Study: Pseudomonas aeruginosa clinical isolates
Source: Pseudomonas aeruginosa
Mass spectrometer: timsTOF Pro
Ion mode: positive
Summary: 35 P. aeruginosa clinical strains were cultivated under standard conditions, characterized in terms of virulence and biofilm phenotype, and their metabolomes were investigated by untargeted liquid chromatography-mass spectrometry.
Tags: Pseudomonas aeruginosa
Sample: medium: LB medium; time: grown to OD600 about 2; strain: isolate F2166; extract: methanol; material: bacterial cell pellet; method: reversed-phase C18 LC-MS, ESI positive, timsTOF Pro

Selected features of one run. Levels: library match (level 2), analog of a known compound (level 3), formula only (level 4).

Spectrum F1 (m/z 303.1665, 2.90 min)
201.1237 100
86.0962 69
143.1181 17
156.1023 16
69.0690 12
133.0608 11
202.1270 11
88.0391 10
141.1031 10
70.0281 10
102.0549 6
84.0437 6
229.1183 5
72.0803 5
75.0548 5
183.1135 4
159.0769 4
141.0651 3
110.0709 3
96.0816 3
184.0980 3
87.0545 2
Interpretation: Likely formula C12H22N4O5 ([M+H]+, ion C12H23N4O5+). Likely class: Polypeptides.
Annotated peaks: 229.1183 C10H17N2O4+ (loss of C2H6N2O); 201.1237 C9H17N2O3+ (loss of C3H6N2O2); 183.1135 C9H15N2O2+ (loss of C3H8N2O3); 156.1023 C8H14NO2+ (loss of C4H9N3O3); 143.1181 C7H15N2O+ (loss of C5H8N2O4); 141.1031 C7H13N2O+ (loss of C5H10N2O4); 133.0608 C4H9N2O3+ (loss of C8H14N2O2); 102.0549 C4H8NO2+; 88.0391 C3H6NO2+; 86.0962 C5H12N+; 84.0437 C4H6NO+; 75.0548 C2H7N2O+; 72.0803 C4H10N+; 70.0281 C3H4NO+; 69.0690 C5H9+

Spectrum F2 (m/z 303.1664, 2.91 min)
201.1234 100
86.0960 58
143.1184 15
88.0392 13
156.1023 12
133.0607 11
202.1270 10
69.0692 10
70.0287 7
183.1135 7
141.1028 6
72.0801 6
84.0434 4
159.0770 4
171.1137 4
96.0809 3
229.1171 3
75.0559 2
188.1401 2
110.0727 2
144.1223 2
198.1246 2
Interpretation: Likely formula C12H22N4O5 ([M+H]+, ion C12H23N4O5+). Likely class: Polypeptides.
Annotated peaks: 201.1234 C9H17N2O3+ (loss of C3H6N2O2); 183.1135 C9H15N2O2+ (loss of C3H8N2O3); 159.0770 C6H11N2O3+ (loss of C6H12N2O2); 156.1023 C8H14NO2+ (loss of C4H9N3O3); 143.1184 C7H15N2O+ (loss of C5H8N2O4); 141.1028 C7H13N2O+ (loss of C5H10N2O4); 133.0607 C4H9N2O3+ (loss of C8H14N2O2); 88.0392 C3H6NO2+; 86.0960 C5H12N+; 72.0801 C4H10N+; 70.0287 C3H4NO+; 69.0692 C5H9+

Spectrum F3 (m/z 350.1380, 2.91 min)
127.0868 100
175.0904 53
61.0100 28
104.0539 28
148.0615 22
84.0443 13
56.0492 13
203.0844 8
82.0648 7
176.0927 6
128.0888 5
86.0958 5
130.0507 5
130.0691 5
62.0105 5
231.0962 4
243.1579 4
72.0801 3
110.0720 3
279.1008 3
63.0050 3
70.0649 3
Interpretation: Likely formula C13H23N3O6S ([M+H]+, ion C13H24N3O6S+). Likely class: Polypeptides.
Annotated peaks: 203.0844 C8H15N2O2S+ (loss of C5H9NO4); 175.0904 C7H15N2OS+ (loss of C6H9NO5); 148.0615 C5H10NO4+; 130.0691 C6H12NS+; 130.0507 C5H8NO3+; 127.0868 C6H11N2O+; 104.0539 C4H10NS+; 86.0958 C5H12N+; 84.0443 C4H6NO+; 82.0648 C5H8N+; 61.0100 C2H5S+; 56.0492 C3H6N+
Possible structures for C13H23N3O6S [M+H]+ (probability): Ala-Met-Glu, CSCCC(NC(=O)C(C)N)C(=O)NC(CCC(=O)O)C(=O)O: 44%; not listed: 56%

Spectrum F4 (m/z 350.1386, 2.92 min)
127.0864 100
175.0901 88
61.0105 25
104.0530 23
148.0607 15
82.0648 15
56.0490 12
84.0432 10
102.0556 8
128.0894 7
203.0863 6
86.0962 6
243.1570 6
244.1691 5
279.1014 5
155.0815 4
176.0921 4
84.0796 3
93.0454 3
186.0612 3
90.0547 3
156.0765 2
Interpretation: Likely formula C13H23N3O6S ([M+H]+, ion C13H24N3O6S+). Likely class: Polypeptides.
Annotated peaks: 279.1014 C10H19N2O5S+ (loss of C3H5NO); 175.0901 C7H15N2OS+ (loss of C6H9NO5); 148.0607 C5H10NO4+; 127.0864 C6H11N2O+; 104.0530 C4H10NS+; 102.0556 C4H8NO2+; 86.0962 C5H12N+; 82.0648 C5H8N+; 61.0105 C2H5S+; 56.0490 C3H6N+
Possible structures for C13H23N3O6S [M+H]+ (probability): Ala-Met-Glu, CSCCC(NC(=O)C(C)N)C(=O)NC(CCC(=O)O)C(=O)O: 44%; not listed: 56%

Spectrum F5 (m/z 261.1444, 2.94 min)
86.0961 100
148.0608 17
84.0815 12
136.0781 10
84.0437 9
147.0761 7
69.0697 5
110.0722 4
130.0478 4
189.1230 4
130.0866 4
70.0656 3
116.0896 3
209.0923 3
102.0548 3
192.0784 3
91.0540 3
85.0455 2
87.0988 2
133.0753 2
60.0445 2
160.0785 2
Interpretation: Level 3: C11H20N2O5 | [M+H]+ | Leu-Glu or isomer | CC(C)CC(N)C(=O)NC(CCC(=O)O)C(=O)O. (Organic acids and derivatives / Carboxylic acids and derivatives).
Annotated peaks: 148.0608 C5H10NO4+ (loss of C6H11NO); 147.0761 C5H11N2O3+ (loss of C6H10O2); 130.0866 C6H12NO2+ (loss of C5H9NO3); 102.0548 C4H8NO2+ (loss of C7H13NO3); 86.0961 C5H12N+ (loss of C6H9NO5); 84.0815 C5H10N+ (loss of C6H11NO5); 84.0437 C4H6NO+ (loss of C7H15NO4); 70.0656 C4H8N+ (loss of C7H13NO5); 69.0697 C5H9+ (loss of C6H12N2O5); 60.0445 C2H6NO+

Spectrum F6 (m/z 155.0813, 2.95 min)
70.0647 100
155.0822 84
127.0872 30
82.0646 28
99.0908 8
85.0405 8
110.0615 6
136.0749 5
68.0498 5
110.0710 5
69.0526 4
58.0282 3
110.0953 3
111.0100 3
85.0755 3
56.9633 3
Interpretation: Ion formula C7H11N2O2+; adduct and structure open. Likely class: Carboxylic acids and derivatives. Possibly formed in the source.
Annotated peaks: 155.0822 C7H11N2O2+ precursor; 127.0872 C6H11N2O+ (loss of CO); 85.0405 C3H5N2O+ (loss of C4H6O); 82.0646 C5H8N+ (loss of C2H3NO2); 70.0647 C4H8N+ (loss of C3H3NO2); 68.0498 C4H6N+ (loss of C3H5NO2)

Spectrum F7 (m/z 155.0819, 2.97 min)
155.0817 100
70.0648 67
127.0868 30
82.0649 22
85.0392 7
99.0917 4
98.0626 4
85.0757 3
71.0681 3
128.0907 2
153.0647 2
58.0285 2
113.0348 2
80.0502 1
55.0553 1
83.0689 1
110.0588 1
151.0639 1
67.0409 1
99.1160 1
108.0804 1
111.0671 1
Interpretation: Ion formula C7H11N2O2+; adduct and structure open. Likely class: Carboxylic acids and derivatives. Possibly formed in the source.
Annotated peaks: 155.0817 C7H11N2O2+ precursor; 127.0868 C6H11N2O+ (loss of CO); 99.0917 C5H11N2+ (loss of C2O2); 85.0757 C4H9N2+ (loss of C3H2O2); 85.0392 C3H5N2O+ (loss of C4H6O); 82.0649 C5H8N+ (loss of C2H3NO2); 70.0648 C4H8N+ (loss of C3H3NO2)

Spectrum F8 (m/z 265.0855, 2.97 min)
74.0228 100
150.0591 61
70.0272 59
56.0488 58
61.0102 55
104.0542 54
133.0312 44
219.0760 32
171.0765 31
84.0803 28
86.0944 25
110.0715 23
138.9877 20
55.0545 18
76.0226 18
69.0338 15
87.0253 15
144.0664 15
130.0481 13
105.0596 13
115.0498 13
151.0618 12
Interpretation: Likely formula C9H16N2O5S ([M+H]+, ion C9H17N2O5S+). Likely class: Carboxylic acids and derivatives.
Annotated peaks: 171.0765 C7H11N2O3+ (loss of C2H6O2S); 150.0591 C5H12NO2S+ (loss of C4H5NO3); 144.0664 C6H10NO3+ (loss of C3H7NO2S); 133.0312 C5H9O2S+ (loss of C4H8N2O3); 115.0498 C4H7N2O2+ (loss of C5H10O3S); 84.0803 C5H10N+ (loss of C4H7NO5S); 76.0226 C2H6NS+ (loss of C7H11NO5); 74.0228 C2H4NO2+ (loss of C7H13NO3S); 69.0338 C4H5O+ (loss of C5H12N2O4S); 61.0102 C2H5S+; 56.0488 C3H6N+; 55.0545 C4H7+
Possible structures for C9H16N2O5S [M+H]+ (probability): Methionyl-Aspartate, CSCCC(N)C(=O)NC(CC(=O)O)C(=O)O: 20%; Asp-Met, CSCCC(NC(=O)C(N)CC(=O)O)C(=O)O: 8%; CSCCC(NC(=O)CC(N)C(=O)O)C(=O)O: 3%; not listed: 69%

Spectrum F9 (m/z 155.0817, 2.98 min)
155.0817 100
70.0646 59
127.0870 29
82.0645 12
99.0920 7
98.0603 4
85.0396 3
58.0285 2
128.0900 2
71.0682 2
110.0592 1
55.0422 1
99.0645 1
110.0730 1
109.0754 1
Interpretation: Ion formula C7H11N2O2+; adduct and structure open. Likely class: Carboxylic acids and derivatives. Possibly formed in the source.
Annotated peaks: 155.0817 C7H11N2O2+ precursor; 127.0870 C6H11N2O+ (loss of CO); 99.0920 C5H11N2+ (loss of C2O2); 98.0603 C5H8NO+ (loss of C2H3NO); 85.0396 C3H5N2O+ (loss of C4H6O); 82.0645 C5H8N+ (loss of C2H3NO2); 70.0646 C4H8N+ (loss of C3H3NO2)

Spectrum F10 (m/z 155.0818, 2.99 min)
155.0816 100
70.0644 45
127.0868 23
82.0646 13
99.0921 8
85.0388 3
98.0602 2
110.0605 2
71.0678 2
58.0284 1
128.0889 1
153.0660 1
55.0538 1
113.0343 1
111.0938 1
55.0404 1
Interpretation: Ion formula C7H11N2O2+; adduct and structure open. Likely class: Carboxylic acids and derivatives. Possibly formed in the source.
Annotated peaks: 155.0816 C7H11N2O2+ precursor; 127.0868 C6H11N2O+ (loss of CO); 99.0921 C5H11N2+ (loss of C2O2); 85.0388 C3H5N2O+ (loss of C4H6O); 82.0646 C5H8N+ (loss of C2H3NO2); 70.0644 C4H8N+ (loss of C3H3NO2)

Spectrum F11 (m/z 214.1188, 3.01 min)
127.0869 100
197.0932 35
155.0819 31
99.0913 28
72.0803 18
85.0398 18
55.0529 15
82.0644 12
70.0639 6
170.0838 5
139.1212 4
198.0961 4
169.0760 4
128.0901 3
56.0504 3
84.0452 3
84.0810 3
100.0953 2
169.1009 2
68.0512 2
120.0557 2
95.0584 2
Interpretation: Likely formula C9H15N3O3 ([M+H]+, ion C9H16N3O3+). Likely class: Carboxylic acids and derivatives.
Annotated peaks: 197.0932 C9H13N2O3+ (loss of NH3); 155.0819 C7H11N2O2+ (loss of C2H5NO); 127.0869 C6H11N2O+ (loss of C3H5NO2); 99.0913 C5H11N2+ (loss of C4H5NO3); 85.0398 C3H5N2O+ (loss of C6H11NO2); 82.0644 C5H8N+ (loss of C4H8N2O3); 72.0803 C4H10N+ (loss of C5H6N2O3)
Possible structures for C9H15N3O3 [M+H]+ (probability): 2-[(2S,5S)-3,6-dioxo-5-propan-2-ylpiperazin-2-yl]acetamide, CC(C)C1NC(=O)C(CC(N)=O)NC1=O (in silico): 19%; not listed: 81%

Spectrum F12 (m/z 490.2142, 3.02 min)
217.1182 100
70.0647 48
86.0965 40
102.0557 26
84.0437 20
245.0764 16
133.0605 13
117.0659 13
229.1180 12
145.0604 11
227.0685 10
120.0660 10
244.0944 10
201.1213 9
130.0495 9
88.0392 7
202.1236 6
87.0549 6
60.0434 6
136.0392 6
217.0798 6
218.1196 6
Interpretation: Likely formula C19H31N5O10 ([M+H]+, ion C19H32N5O10+). Likely class: Polypeptides.
Annotated peaks: 245.0764 C9H13N2O6+; 229.1180 C10H17N2O4+; 227.0685 C12H9N3O2+•; 217.1182 C9H17N2O4+; 202.1236 C13H16NO+; 145.0604 C5H9N2O3+; 136.0392 C7H6NO2+; 133.0605 C4H9N2O3+; 130.0495 C5H8NO3+; 120.0660 C4H10NO3+; 117.0659 C4H9N2O2+; 102.0557 C4H8NO2+; 88.0392 C3H6NO2+; 87.0549 C3H7N2O+; 86.0965 C5H12N+; 84.0437 C4H6NO+; 70.0647 C4H8N+

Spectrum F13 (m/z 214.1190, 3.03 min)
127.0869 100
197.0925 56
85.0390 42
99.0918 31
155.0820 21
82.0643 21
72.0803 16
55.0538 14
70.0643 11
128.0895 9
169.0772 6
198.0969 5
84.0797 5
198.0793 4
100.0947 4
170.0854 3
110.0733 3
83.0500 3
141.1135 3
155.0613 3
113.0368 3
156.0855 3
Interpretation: Likely formula C9H15N3O3 ([M+H]+, ion C9H16N3O3+). Likely class: Carboxylic acids and derivatives.
Annotated peaks: 197.0925 C9H13N2O3+ (loss of NH3); 155.0820 C7H11N2O2+ (loss of C2H5NO); 127.0869 C6H11N2O+ (loss of C3H5NO2); 99.0918 C5H11N2+ (loss of C4H5NO3); 85.0390 C3H5N2O+ (loss of C6H11NO2); 82.0643 C5H8N+ (loss of C4H8N2O3); 72.0803 C4H10N+ (loss of C5H6N2O3); 70.0643 C4H8N+ (loss of C5H8N2O3); 55.0538 C4H7+ (loss of C5H9N3O3)
Possible structures for C9H15N3O3 [M+H]+ (probability): 2-[(2S,5S)-3,6-dioxo-5-propan-2-ylpiperazin-2-yl]acetamide, CC(C)C1NC(=O)C(CC(N)=O)NC1=O (in silico): 19%; not listed: 81%

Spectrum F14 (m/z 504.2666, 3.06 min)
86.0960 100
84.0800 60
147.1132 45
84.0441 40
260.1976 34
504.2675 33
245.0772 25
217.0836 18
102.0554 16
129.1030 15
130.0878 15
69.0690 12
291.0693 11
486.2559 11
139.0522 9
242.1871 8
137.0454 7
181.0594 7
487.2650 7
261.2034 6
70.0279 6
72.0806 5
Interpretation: Likely formula C21H37N5O9 ([M+H]+, ion C21H38N5O9+). Likely class: Polypeptides.
Annotated peaks: 504.2675 C21H38N5O9+ precursor; 486.2559 C21H36N5O8+ (loss of H2O); 291.0693 C9H13N3O8+•; 260.1976 C12H26N3O3+; 245.0772 C9H13N2O6+; 242.1871 C12H24N3O2+; 147.1132 C6H15N2O2+; 129.1030 C6H13N2O+; 102.0554 C4H8NO2+; 86.0960 C5H12N+; 84.0800 C5H10N+; 84.0441 C4H6NO+; 72.0806 C4H10N+; 70.0279 C3H4NO+; 69.0690 C5H9+
Possible structures for C21H37N5O9 [M+H]+ (probability): CCC(C)C(NC(=O)C(CC(=O)O)NC(=O)C(N)CCC(=O)O)C(=O)NC(CCCCN)C(=O)O (in silico): 15%; not listed: 85%

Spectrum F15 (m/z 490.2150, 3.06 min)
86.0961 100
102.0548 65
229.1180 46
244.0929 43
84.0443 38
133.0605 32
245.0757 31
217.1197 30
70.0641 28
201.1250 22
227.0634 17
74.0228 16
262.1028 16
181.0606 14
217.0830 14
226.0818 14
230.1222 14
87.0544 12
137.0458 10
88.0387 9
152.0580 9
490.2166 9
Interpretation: Likely formula C19H31N5O10 ([M+H]+, ion C19H32N5O10+). Likely class: Polypeptides.
Annotated peaks: 490.2166 C19H32N5O10+ precursor; 262.1028 C9H16N3O6+; 245.0757 C7H11N5O5+•; 244.0929 C9H14N3O5+; 229.1180 C10H17N2O4+; 226.0818 C9H12N3O4+; 217.0830 C8H13N2O5+; 181.0606 C8H9N2O3+; 137.0458 C5H5N4O+; 133.0605 C4H9N2O3+; 102.0548 C4H8NO2+; 88.0387 C3H6NO2+; 86.0961 C5H12N+; 84.0443 C4H6NO+

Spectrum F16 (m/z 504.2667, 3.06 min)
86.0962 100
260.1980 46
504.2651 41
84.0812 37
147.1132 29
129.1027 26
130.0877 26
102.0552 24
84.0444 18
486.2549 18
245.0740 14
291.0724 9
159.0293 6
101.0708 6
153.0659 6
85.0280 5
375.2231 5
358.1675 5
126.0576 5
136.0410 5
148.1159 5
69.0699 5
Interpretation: Likely formula C21H37N5O9 ([M+H]+, ion C21H38N5O9+). Likely class: Polypeptides.
Annotated peaks: 504.2651 C21H38N5O9+ precursor; 486.2549 C21H36N5O8+ (loss of H2O); 375.2231 C16H31N4O6+ (loss of C5H7NO3); 291.0724 C11H15O9+; 260.1980 C12H26N3O3+; 245.0740 C4H13N4O8+; 153.0659 C7H9N2O2+; 147.1132 C6H15N2O2+; 129.1027 C6H13N2O+; 102.0552 C4H8NO2+; 101.0708 C4H9N2O+; 86.0962 C5H12N+; 85.0280 C4H5O2+; 84.0812 C5H10N+; 84.0444 C4H6NO+; 69.0699 C5H9+
Possible structures for C21H37N5O9 [M+H]+ (probability): CCC(C)C(NC(=O)C(CC(=O)O)NC(=O)C(N)CCC(=O)O)C(=O)NC(CCCCN)C(=O)O (in silico): 15%; not listed: 85%

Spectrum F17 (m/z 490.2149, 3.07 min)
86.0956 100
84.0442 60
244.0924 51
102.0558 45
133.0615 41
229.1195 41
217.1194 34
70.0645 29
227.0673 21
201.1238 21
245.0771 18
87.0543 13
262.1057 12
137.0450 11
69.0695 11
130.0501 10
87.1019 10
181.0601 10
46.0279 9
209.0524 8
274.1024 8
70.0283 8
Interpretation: Likely formula C19H31N5O10 ([M+H]+, ion C19H32N5O10+). Likely class: Polypeptides.
Annotated peaks: 274.1024 C10H16N3O6+; 245.0771 C9H13N2O6+; 244.0924 C9H14N3O5+; 229.1195 C10H17N2O4+; 227.0673 C9H11N2O5+; 217.1194 C9H17N2O4+; 209.0524 C4H9N4O6+; 201.1238 C9H17N2O3+; 181.0601 C8H9N2O3+; 133.0615 C4H9N2O3+; 130.0501 C5H8NO3+; 102.0558 C4H8NO2+; 86.0956 C5H12N+; 84.0442 C4H6NO+; 70.0645 C4H8N+; 70.0283 C3H4NO+; 69.0695 C5H9+; 46.0279 CH4NO+

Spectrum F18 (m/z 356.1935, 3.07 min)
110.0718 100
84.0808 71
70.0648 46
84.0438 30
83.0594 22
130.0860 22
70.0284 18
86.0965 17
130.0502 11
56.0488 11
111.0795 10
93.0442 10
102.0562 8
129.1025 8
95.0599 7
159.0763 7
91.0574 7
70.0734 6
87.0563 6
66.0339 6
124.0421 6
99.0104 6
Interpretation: Likely formula C15H25N5O5 ([M+H]+, ion C15H26N5O5+). Likely class: Polypeptides.
Annotated peaks: 159.0763 C6H11N2O3+ (loss of C9H15N3O2); 130.0860 C6H12NO2+; 130.0502 C5H8NO3+; 129.1025 C6H13N2O+; 110.0718 C5H8N3+; 95.0599 C5H7N2+; 93.0442 C5H5N2+; 87.0563 C3H7N2O+; 86.0965 C5H12N+; 84.0808 C5H10N+; 84.0438 C4H6NO+; 70.0648 C4H8N+; 70.0284 C3H4NO+; 66.0339 C4H4N+; 56.0488 C3H6N+

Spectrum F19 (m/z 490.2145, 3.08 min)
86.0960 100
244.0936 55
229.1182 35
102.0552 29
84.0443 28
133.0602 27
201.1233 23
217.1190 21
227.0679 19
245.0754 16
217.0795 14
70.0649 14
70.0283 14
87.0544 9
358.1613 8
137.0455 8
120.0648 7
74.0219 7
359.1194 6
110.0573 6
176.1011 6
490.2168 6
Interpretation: Likely formula C19H31N5O10 ([M+H]+, ion C19H32N5O10+). Likely class: Polypeptides.
Annotated peaks: 490.2168 C19H32N5O10+ precursor; 359.1194 C13H19N4O8+ (loss of C6H13NO2); 358.1613 C15H24N3O7+ (loss of C4H8N2O3); 244.0936 C9H14N3O5+; 229.1182 C10H17N2O4+; 217.1190 C9H17N2O4+; 201.1233 C9H17N2O3+; 133.0602 C4H9N2O3+; 120.0648 C4H10NO3+; 102.0552 C4H8NO2+; 86.0960 C5H12N+; 84.0443 C4H6NO+; 70.0649 C4H8N+; 70.0283 C3H4NO+

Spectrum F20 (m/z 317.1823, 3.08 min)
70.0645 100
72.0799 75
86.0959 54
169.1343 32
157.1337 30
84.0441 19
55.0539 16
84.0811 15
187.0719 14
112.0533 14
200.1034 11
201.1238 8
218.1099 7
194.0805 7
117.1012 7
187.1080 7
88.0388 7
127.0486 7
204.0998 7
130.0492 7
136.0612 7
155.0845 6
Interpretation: Likely formula C13H24N4O5 ([M+H]+, ion C13H25N4O5+).
Annotated peaks: 201.1238 C9H17N2O3+ (loss of C4H8N2O2); 200.1034 C8H14N3O3+ (loss of C5H11NO2); 194.0805 C10H12NO3+ (loss of C3H13N3O2); 187.1080 C8H15N2O3+ (loss of C5H10N2O2); 187.0719 C7H11N2O4+ (loss of C6H14N2O); 169.1343 C9H17N2O+ (loss of C4H8N2O4); 157.1337 C8H17N2O+ (loss of C5H8N2O4); 136.0612 C4H10NO4+ (loss of C9H15N3O); 130.0492 C5H8NO3+ (loss of C8H17N3O2); 88.0388 C3H6NO2+; 86.0959 C5H12N+; 84.0811 C5H10N+; 84.0441 C4H6NO+; 72.0799 C4H10N+; 70.0645 C4H8N+; 55.0539 C4H7+

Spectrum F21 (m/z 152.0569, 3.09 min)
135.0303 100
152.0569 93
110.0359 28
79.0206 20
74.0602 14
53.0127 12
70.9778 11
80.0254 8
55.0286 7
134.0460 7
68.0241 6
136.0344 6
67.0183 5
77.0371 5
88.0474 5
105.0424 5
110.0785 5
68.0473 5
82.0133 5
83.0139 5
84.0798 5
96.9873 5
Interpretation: Ion formula C5H6N5O+; adduct and structure open.
Annotated peaks: 152.0569 C5H6N5O+ precursor; 135.0303 C5H3N4O+ (loss of NH3); 134.0460 C5H4N5+ (loss of H2O); 110.0359 C4H4N3O+ (loss of CH2N2); 55.0286 C2H3N2+ (loss of C3H3N3O); 53.0127 C2HN2+ (loss of C3H5N3O)

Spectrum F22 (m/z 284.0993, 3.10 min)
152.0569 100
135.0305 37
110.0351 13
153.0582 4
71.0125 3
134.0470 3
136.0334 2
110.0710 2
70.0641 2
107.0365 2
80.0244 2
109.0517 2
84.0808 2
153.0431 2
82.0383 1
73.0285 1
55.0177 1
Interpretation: Likely formula C10H13N5O5 ([M+H]+, ion C10H14N5O5+). Likely class: Purine nucleosides.
Annotated peaks: 152.0569 C5H6N5O+ (loss of C5H8O4); 135.0305 C5H3N4O+ (loss of C5H11NO4); 110.0351 C4H4N3O+ (loss of C6H10N2O4)
Possible structures for C10H13N5O5 [M+H]+ (probability): Guanosine, Nc1nc2c(ncn2C2OC(CO)C(O)C2O)c(=O)[nH]1: 36%; not listed: 64%

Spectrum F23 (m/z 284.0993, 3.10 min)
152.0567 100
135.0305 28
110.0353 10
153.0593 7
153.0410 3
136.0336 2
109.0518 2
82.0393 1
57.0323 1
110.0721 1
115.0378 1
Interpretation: Likely formula C10H13N5O5 ([M+H]+, ion C10H14N5O5+). Likely class: Purine nucleosides.
Annotated peaks: 152.0567 C5H6N5O+ (loss of C5H8O4); 135.0305 C5H3N4O+ (loss of C5H11NO4); 110.0353 C4H4N3O+ (loss of C6H10N2O4)
Possible structures for C10H13N5O5 [M+H]+ (probability): Guanosine, Nc1nc2c(ncn2C2OC(CO)C(O)C2O)c(=O)[nH]1: 36%; not listed: 64%

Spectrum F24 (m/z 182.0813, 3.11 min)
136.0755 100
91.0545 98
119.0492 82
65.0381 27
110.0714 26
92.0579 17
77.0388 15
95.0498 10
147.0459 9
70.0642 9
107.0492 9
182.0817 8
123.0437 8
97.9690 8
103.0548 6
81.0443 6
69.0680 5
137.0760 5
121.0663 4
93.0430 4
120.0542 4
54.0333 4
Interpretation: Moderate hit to Tyrosine, NC(Cc1ccc(O)cc1)C(=O)O; C9H11NO3 as [M+H]+. The formula is firmer than the structure. The spectrum does not separate it from 3-Hydroxyphenylalanine (NC(Cc1cccc(O)c1)C(=O)O). Class: Organic acids and derivatives > Carboxylic acids and derivatives.
Annotated peaks: 182.0817 C9H12NO3+ precursor; 136.0755 C8H10NO+ (loss of CH2O2); 123.0437 C7H7O2+ (loss of C2H5NO); 119.0492 C8H7O+ (loss of CH5NO2); 107.0492 C7H7O+ (loss of C2H5NO2); 95.0498 C6H7O+ (loss of C3H5NO2); 91.0545 C7H7+ (loss of C2H5NO3); 77.0388 C6H5+ (loss of C3H7NO3)

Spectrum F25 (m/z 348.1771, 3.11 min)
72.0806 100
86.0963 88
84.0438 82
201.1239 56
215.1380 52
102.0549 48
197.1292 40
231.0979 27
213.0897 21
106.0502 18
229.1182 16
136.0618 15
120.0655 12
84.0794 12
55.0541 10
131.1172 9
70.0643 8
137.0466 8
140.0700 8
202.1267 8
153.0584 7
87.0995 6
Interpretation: Likely formula C14H25N3O7 ([M+H]+, ion C14H26N3O7+). Likely class: Polypeptides.
Annotated peaks: 231.0979 C9H15N2O5+ (loss of C5H11NO2); 229.1182 C10H17N2O4+ (loss of C4H9NO3); 213.0897 C12H11N3O+•; 201.1239 C9H17N2O3+ (loss of C5H9NO4); 197.1292 C10H17N2O2+ (loss of C4H9NO5); 140.0700 C7H10NO2+; 131.1172 C6H15N2O+; 120.0655 C4H10NO3+; 106.0502 C3H8NO3+; 102.0549 C4H8NO2+; 86.0963 C5H12N+; 84.0438 C4H6NO+; 72.0806 C4H10N+; 70.0643 C4H8N+; 55.0541 C4H7+
